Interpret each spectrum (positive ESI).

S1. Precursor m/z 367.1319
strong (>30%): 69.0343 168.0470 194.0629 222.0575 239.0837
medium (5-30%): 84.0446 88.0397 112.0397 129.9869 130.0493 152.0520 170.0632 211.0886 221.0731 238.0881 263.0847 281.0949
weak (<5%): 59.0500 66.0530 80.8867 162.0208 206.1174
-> Ion C17H23N2O5S+, likely [M+H]+ of C17H22N2O5S; structure open. Likely class: Carboxylic acids and derivatives. Observed at 23.3 min.
Peaks: 59.0500 C3H7O+; 69.0343 C4H5O+; 84.0446 C4H6NO+; 88.0397 C3H6NO2+; 112.0397 C5H6NO2+; 130.0493 C5H8NO3+; 152.0520 C8H10NS+; 168.0470 C8H10NOS+; 170.0632 C8H12NOS+; 194.0629 C10H12NOS+; 206.1174 C12H16NO2+; 211.0886 C10H15N2OS+; 221.0731 C11H13N2OS+; 222.0575 C11H12NO2S+; 238.0881 C12H16NO2S+; 239.0837 C11H15N2O2S+; 263.0847 C13H15N2O2S+; 281.0949 C13H17N2O3S+ (C4H6O2 lost)

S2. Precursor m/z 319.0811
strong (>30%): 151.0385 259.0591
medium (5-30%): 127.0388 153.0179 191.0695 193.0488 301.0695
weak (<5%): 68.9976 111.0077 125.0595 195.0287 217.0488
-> [M+H]+, C16H14O7, Cc1cc(O)cc2c1C(=O)CC(O)(Cc1cc(=O)cc(O)o1)O2, Octoketide 4b [level 2]. (Organoheterocyclic compounds > Benzopyrans). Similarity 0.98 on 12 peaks. Observed at 23.3 min.
Peaks: 68.9976 C3HO2+; 111.0077 C5H3O3+ (piece *c1cc(=O)cc(O)o1); 125.0595 C7H9O2+; 127.0388 C6H7O3+ (piece *Cc1cc(=O)cc(O)o1); 151.0385 C8H7O3+; 153.0179 C7H5O4+; 191.0695 C11H11O3+; 193.0488 C10H9O4+ (piece *C1(O)CC(=O)c2c(C)cc(O)cc2O1); 195.0287 C9H7O5+; 217.0488 C12H9O4+; 259.0591 C14H11O5+ (C2H4O2 lost); 301.0695 C16H13O6+ (H2O lost)

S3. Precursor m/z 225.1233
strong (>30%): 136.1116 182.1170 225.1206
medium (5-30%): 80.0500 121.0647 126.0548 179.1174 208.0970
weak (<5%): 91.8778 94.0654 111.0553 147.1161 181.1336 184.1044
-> Ion C11H17N2O3+, likely [M+H]+ of C11H16N2O3; structure open. Likely class: Carboxylic acids and derivatives. Observed at 23.3 min.
Peaks: 80.0500 C5H6N+; 94.0654 C6H8N+; 121.0647 C8H9O+; 126.0548 C6H8NO2+ (C5H9NO lost); 136.1116 C9H14N+ (C2H3NO3 lost); 179.1174 C10H15N2O+ (CH2O2 lost); 182.1170 C10H16NO2+ (HNCO lost); 208.0970 C11H14NO3+ (NH3 lost); 225.1206 C11H17N2O3+ (precursor)

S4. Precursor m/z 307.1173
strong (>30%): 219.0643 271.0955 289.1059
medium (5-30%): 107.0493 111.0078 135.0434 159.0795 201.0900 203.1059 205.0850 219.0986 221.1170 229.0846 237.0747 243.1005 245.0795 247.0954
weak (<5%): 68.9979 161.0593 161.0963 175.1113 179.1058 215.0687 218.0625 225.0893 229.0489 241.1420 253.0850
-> Ion C16H19O6+, likely [M+H]+ of C16H18O6; structure open. Observed at 23.3 min.
Peaks: 68.9979 C3HO2+; 107.0493 C7H7O+; 111.0078 C5H3O3+; 135.0434 C8H7O2+; 159.0795 C11H11O+; 161.0593 C10H9O2+; 175.1113 C12H15O+; 179.1058 C11H15O2+; 201.0900 C13H13O2+; 203.1059 C13H15O2+; 205.0850 C12H13O3+; 219.0643 C12H11O4+ (C4H8O2 lost); 221.1170 C13H17O3+ (C3H2O3 lost); 229.0846 C14H13O3+ (C2H6O3 lost); 237.0747 C12H13O5+ (C4H6O lost); 243.1005 C15H15O3+ (CH2O2 + H2O lost); 245.0795 C14H13O4+ (C2H6O2 lost); 247.0954 C14H15O4+ (C2H4O2 lost); 271.0955 C16H15O4+ (2 H2O lost); 289.1059 C16H17O5+ (H2O lost)

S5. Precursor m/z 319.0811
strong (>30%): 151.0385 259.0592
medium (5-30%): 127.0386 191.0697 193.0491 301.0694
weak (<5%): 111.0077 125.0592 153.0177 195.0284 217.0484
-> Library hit: Octoketide 4b; C16H14O7; [M+H]+; Cc1cc(O)cc2c1C(=O)CC(O)(Cc1cc(=O)cc(O)o1)O2. Class: Benzopyrans. Observed at 23.2 min.
Peaks: 111.0077 C5H3O3+ (piece *c1cc(=O)cc(O)o1); 125.0592 C7H9O2+; 127.0386 C6H7O3+ (piece *Cc1cc(=O)cc(O)o1); 151.0385 C8H7O3+; 153.0177 C7H5O4+; 191.0697 C11H11O3+; 193.0491 C10H9O4+ (piece *C1(O)CC(=O)c2c(C)cc(O)cc2O1); 195.0284 C9H7O5+; 217.0484 C12H9O4+; 259.0592 C14H11O5+ (C2H4O2 lost); 301.0694 C16H13O6+ (H2O lost)

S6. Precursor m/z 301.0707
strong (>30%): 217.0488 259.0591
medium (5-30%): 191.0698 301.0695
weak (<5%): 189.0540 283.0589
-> Ion formula C16H13O6+; adduct and structure open. Observed at 23.3 min.
Peaks: 217.0488 C12H9O4+ (C4H4O2 lost); 259.0591 C14H11O5+ (C2H2O lost); 301.0695 C16H13O6+ (precursor)

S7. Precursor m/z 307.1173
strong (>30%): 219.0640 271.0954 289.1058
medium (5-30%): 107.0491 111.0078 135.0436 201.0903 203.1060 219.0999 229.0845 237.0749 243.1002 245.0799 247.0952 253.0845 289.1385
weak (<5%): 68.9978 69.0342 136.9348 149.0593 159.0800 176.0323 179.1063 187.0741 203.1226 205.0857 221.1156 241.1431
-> Ion C16H19O6+, likely [M+H]+ of C16H18O6; structure open. Observed at 23.3 min.
Peaks: 107.0491 C7H7O+; 111.0078 C5H3O3+; 135.0436 C8H7O2+; 159.0800 C11H11O+; 187.0741 C12H11O2+; 201.0903 C13H13O2+; 203.1060 C13H15O2+; 219.0640 C12H11O4+ (C4H8O2 lost); 219.0999 C13H15O3+ (C3H4O3 lost); 229.0845 C14H13O3+ (C2H6O3 lost); 237.0749 C12H13O5+ (C4H6O lost); 243.1002 C15H15O3+ (CH2O2 + H2O lost); 245.0799 C14H13O4+ (C2H6O2 lost); 247.0952 C14H15O4+ (C2H4O2 lost); 253.0845 C16H13O3+ (3 H2O lost); 271.0954 C16H15O4+ (2 H2O lost); 289.1058 C16H17O5+ (H2O lost)

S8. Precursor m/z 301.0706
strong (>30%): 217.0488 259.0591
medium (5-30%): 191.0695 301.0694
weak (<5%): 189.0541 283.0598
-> Ion formula C16H13O6+; adduct and structure open. Observed at 23.3 min.
Peaks: 217.0488 C12H9O4+ (C4H4O2 lost); 259.0591 C14H11O5+ (C2H2O lost); 301.0694 C16H13O6+ (precursor)

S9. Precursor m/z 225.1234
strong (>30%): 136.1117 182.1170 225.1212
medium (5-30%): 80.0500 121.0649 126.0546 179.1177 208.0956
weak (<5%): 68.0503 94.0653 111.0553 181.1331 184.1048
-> Ion C11H17N2O3+, likely [M+H]+ of C11H16N2O3; structure open. Likely class: Carboxylic acids and derivatives. Observed at 23.3 min.
Peaks: 80.0500 C5H6N+; 121.0649 C8H9O+; 126.0546 C6H8NO2+ (C5H9NO lost); 136.1117 C9H14N+ (C2H3NO3 lost); 179.1177 C10H15N2O+ (CH2O2 lost); 182.1170 C10H16NO2+ (HNCO lost); 208.0956 C11H14NO3+ (NH3 lost); 225.1212 C11H17N2O3+ (precursor)

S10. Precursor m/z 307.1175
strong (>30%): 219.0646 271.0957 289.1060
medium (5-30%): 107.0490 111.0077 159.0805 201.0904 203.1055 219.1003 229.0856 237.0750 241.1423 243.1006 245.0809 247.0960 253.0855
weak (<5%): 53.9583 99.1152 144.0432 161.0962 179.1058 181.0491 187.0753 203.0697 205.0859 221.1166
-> Ion C16H19O6+, likely [M+H]+ of C16H18O6; structure open. Observed at 23.2 min.
Peaks: 107.0490 C7H7O+; 111.0077 C5H3O3+; 159.0805 C11H11O+; 161.0962 C11H13O+; 179.1058 C11H15O2+; 187.0753 C12H11O2+; 201.0904 C13H13O2+; 203.1055 C13H15O2+; 205.0859 C12H13O3+; 219.0646 C12H11O4+ (C4H8O2 lost); 219.1003 C13H15O3+ (C3H4O3 lost); 221.1166 C13H17O3+ (C3H2O3 lost); 229.0856 C14H13O3+ (C2H6O3 lost); 237.0750 C12H13O5+ (C4H6O lost); 243.1006 C15H15O3+ (CH2O2 + H2O lost); 245.0809 C14H13O4+ (C2H6O2 lost); 247.0960 C14H15O4+ (C2H4O2 lost); 253.0855 C16H13O3+ (3 H2O lost); 271.0957 C16H15O4+ (2 H2O lost); 289.1060 C16H17O5+ (H2O lost)

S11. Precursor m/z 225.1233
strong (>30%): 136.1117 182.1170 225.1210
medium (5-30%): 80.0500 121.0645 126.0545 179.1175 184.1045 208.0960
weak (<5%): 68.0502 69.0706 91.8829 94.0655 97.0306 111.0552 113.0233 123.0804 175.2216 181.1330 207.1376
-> Ion C11H17N2O3+, likely [M+H]+ of C11H16N2O3; structure open. Likely class: Carboxylic acids and derivatives. Observed at 23.2 min.
Peaks: 80.0500 C5H6N+; 121.0645 C8H9O+; 126.0545 C6H8NO2+ (C5H9NO lost); 136.1117 C9H14N+ (C2H3NO3 lost); 179.1175 C10H15N2O+ (CH2O2 lost); 182.1170 C10H16NO2+ (HNCO lost); 208.0960 C11H14NO3+ (NH3 lost); 225.1210 C11H17N2O3+ (precursor)

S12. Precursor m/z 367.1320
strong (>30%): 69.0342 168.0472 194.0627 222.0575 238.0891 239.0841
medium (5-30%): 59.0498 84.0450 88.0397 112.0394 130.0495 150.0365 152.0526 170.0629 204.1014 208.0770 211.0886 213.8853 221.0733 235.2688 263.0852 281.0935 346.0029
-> Ion C17H23N2O5S+, likely [M+H]+ of C17H22N2O5S; structure open. Likely class: Carboxylic acids and derivatives. Observed at 23.2 min.
Peaks: 59.0498 C3H7O+; 69.0342 C4H5O+; 84.0450 C4H6NO+; 88.0397 C3H6NO2+; 112.0394 C5H6NO2+; 130.0495 C5H8NO3+; 150.0365 C8H8NS+; 152.0526 C8H10NS+; 168.0472 C8H10NOS+; 170.0629 C8H12NOS+; 194.0627 C10H12NOS+; 204.1014 C12H14NO2+; 211.0886 C10H15N2OS+; 221.0733 C11H13N2OS+; 222.0575 C11H12NO2S+; 238.0891 C12H16NO2S+; 239.0841 C11H15N2O2S+; 263.0852 C13H15N2O2S+; 281.0935 C13H17N2O3S+ (C4H6O2 lost)

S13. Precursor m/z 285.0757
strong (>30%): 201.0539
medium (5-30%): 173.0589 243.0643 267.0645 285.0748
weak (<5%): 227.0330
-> Ion C16H13O5+, likely [M+H]+ of C16H12O5; structure open. Observed at 23.2 min.
Chance of each structure for C16H12O5 [M+H]+: 5-[(4-hydroxy-6-oxopyran-2-yl)methyl]-2-methylchromen-4-one, Cc1cc(=O)c2c(Cc3cc(O)cc(=O)o3)cccc2o1: 36%; Dehydromutactin, Cc1cc(O)c2c(O)cccc2c1-c1cc(O)cc(=O)o1: 12%; none of these: 52%
Peaks: 173.0589 C11H9O2+; 201.0539 C12H9O3+ (C4H4O2 lost); 243.0643 C14H11O4+ (C2H2O lost); 267.0645 C16H11O4+ (H2O lost); 285.0748 C16H13O5+ (precursor)

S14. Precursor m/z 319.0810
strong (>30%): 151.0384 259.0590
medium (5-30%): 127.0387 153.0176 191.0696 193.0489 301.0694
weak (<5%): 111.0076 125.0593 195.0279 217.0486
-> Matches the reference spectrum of Octoketide 4b. Formula C16H14O7, ion [M+H]+, structure Cc1cc(O)cc2c1C(=O)CC(O)(Cc1cc(=O)cc(O)o1)O2. Belongs to Organoheterocyclic compounds > Benzopyrans. Observed at 23.3 min.
Peaks: 111.0076 C5H3O3+ (piece *c1cc(=O)cc(O)o1); 125.0593 C7H9O2+; 127.0387 C6H7O3+ (piece *Cc1cc(=O)cc(O)o1); 151.0384 C8H7O3+; 153.0176 C7H5O4+; 191.0696 C11H11O3+; 193.0489 C10H9O4+ (piece *C1(O)CC(=O)c2c(C)cc(O)cc2O1); 195.0279 C9H7O5+; 217.0486 C12H9O4+; 259.0590 C14H11O5+ (C2H4O2 lost); 301.0694 C16H13O6+ (H2O lost)

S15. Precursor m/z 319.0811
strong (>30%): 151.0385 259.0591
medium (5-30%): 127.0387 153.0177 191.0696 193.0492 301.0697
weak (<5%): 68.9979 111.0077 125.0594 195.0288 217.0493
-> Putatively Octoketide 4b (C16H14O7, [M+H]+): Cc1cc(O)cc2c1C(=O)CC(O)(Cc1cc(=O)cc(O)o1)O2. Belongs to Benzopyrans. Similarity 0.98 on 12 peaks. Observed at 23.2 min.
Peaks: 68.9979 C3HO2+; 111.0077 C5H3O3+ (piece *c1cc(=O)cc(O)o1); 125.0594 C7H9O2+; 127.0387 C6H7O3+ (piece *Cc1cc(=O)cc(O)o1); 151.0385 C8H7O3+; 153.0177 C7H5O4+; 191.0696 C11H11O3+; 193.0492 C10H9O4+ (piece *C1(O)CC(=O)c2c(C)cc(O)cc2O1); 195.0288 C9H7O5+; 217.0493 C12H9O4+; 259.0591 C14H11O5+ (C2H4O2 lost); 301.0697 C16H13O6+ (H2O lost)

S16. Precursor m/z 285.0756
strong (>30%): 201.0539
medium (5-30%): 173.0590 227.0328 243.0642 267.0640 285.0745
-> Ion C16H13O5+, likely [M+H]+ of C16H12O5; structure open. Observed at 23.3 min.
Chance of each structure for C16H12O5 [M+H]+: 5-[(4-hydroxy-6-oxopyran-2-yl)methyl]-2-methylchromen-4-one, Cc1cc(=O)c2c(Cc3cc(O)cc(=O)o3)cccc2o1: 36%; Dehydromutactin, Cc1cc(O)c2c(O)cccc2c1-c1cc(O)cc(=O)o1: 12%; none of these: 52%
Peaks: 173.0590 C11H9O2+; 201.0539 C12H9O3+ (C4H4O2 lost); 227.0328 C13H7O4+ (C3H6O lost); 243.0642 C14H11O4+ (C2H2O lost); 267.0640 C16H11O4+ (H2O lost); 285.0745 C16H13O5+ (precursor)

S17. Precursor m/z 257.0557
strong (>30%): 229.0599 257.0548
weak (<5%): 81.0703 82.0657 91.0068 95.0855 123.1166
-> Level 4: C13H8N2O4 | [M+H]+. Observed at 23.3 min.
Peaks: 229.0599 C12H9N2O3+ (CO lost); 257.0548 C13H9N2O4+ (precursor)

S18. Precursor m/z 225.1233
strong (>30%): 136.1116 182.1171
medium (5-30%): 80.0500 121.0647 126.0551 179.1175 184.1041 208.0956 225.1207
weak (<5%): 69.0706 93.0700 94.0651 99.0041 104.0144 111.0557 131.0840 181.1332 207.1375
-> Ion C11H17N2O3+, likely [M+H]+ of C11H16N2O3; structure open. Likely class: Carboxylic acids and derivatives. Observed at 23.2 min.
Peaks: 80.0500 C5H6N+; 111.0557 C5H7N2O+; 121.0647 C8H9O+; 126.0551 C6H8NO2+ (C5H9NO lost); 136.1116 C9H14N+ (C2H3NO3 lost); 179.1175 C10H15N2O+ (CH2O2 lost); 182.1171 C10H16NO2+ (HNCO lost); 208.0956 C11H14NO3+ (NH3 lost); 225.1207 C11H17N2O3+ (precursor)

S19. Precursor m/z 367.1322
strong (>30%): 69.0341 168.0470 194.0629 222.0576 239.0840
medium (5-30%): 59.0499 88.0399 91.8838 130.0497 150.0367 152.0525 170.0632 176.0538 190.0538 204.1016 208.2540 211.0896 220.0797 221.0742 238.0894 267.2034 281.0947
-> Ion C17H23N2O5S+, likely [M+H]+ of C17H22N2O5S; structure open. Likely class: Carboxylic acids and derivatives. Observed at 23.3 min.
Peaks: 59.0499 C3H7O+; 69.0341 C4H5O+; 88.0399 C3H6NO2+; 130.0497 C5H8NO3+; 150.0367 C8H8NS+; 152.0525 C8H10NS+; 168.0470 C8H10NOS+; 170.0632 C8H12NOS+; 176.0538 C6H10NO5+; 190.0538 C7H12NO3S+; 194.0629 C10H12NOS+; 204.1016 C12H14NO2+; 211.0896 C10H15N2OS+; 220.0797 C12H14NOS+; 221.0742 C11H13N2OS+; 222.0576 C11H12NO2S+; 238.0894 C12H16NO2S+; 239.0840 C11H15N2O2S+; 281.0947 C13H17N2O3S+ (C4H6O2 lost)

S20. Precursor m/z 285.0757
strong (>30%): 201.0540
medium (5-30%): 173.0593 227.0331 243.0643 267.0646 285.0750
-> Ion C16H13O5+, likely [M+H]+ of C16H12O5; structure open. Observed at 23.3 min.
Chance of each structure for C16H12O5 [M+H]+: 5-[(4-hydroxy-6-oxopyran-2-yl)methyl]-2-methylchromen-4-one, Cc1cc(=O)c2c(Cc3cc(O)cc(=O)o3)cccc2o1: 36%; Dehydromutactin, Cc1cc(O)c2c(O)cccc2c1-c1cc(O)cc(=O)o1: 12%; none of these: 52%
Peaks: 173.0593 C11H9O2+; 201.0540 C12H9O3+ (C4H4O2 lost); 227.0331 C13H7O4+ (C3H6O lost); 243.0643 C14H11O4+ (C2H2O lost); 267.0646 C16H11O4+ (H2O lost); 285.0750 C16H13O5+ (precursor)

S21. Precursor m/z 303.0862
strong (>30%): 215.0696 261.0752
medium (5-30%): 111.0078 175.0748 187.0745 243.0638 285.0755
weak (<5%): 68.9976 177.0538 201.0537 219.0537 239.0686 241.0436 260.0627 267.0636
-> Ion C16H15O6+, likely [M+H]+ of C16H14O6; structure open. Observed at 23.2 min.
Chance of each structure for C16H14O6 [M+H]+: CC1(O)CC(=O)c2c(Cc3cc(O)cc(=O)o3)cccc2O1: 26%; Mutactin, Cc1cc(O)c2c(c1-c1cc(=O)cc(O)o1)CC(O)CC2=O: 11%; CC1(O)CC(=O)c2c(O)cccc2C1c1cc(O)cc(=O)o1: 11%; none of these: 52%
Peaks: 111.0078 C5H3O3+; 175.0748 C11H11O2+; 177.0538 C10H9O3+; 187.0745 C12H11O2+; 215.0696 C13H11O3+ (C3H4O3 lost); 243.0638 C14H11O4+ (C2H4O2 lost); 261.0752 C14H13O5+ (C2H2O lost); 285.0755 C16H13O5+ (H2O lost)

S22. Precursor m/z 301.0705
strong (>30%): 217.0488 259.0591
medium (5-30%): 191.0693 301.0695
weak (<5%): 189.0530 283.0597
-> Ion formula C16H13O6+; adduct and structure open. Observed at 23.3 min.
Peaks: 217.0488 C12H9O4+ (C4H4O2 lost); 259.0591 C14H11O5+ (C2H2O lost); 301.0695 C16H13O6+ (precursor)

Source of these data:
Species: Streptomyces coelicolor
Mass spectrometer: Diones UltiMate 3000
Preparation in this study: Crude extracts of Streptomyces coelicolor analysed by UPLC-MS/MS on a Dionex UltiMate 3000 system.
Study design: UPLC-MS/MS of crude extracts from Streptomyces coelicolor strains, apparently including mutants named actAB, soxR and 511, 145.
Project: Streptomyces data August 2019
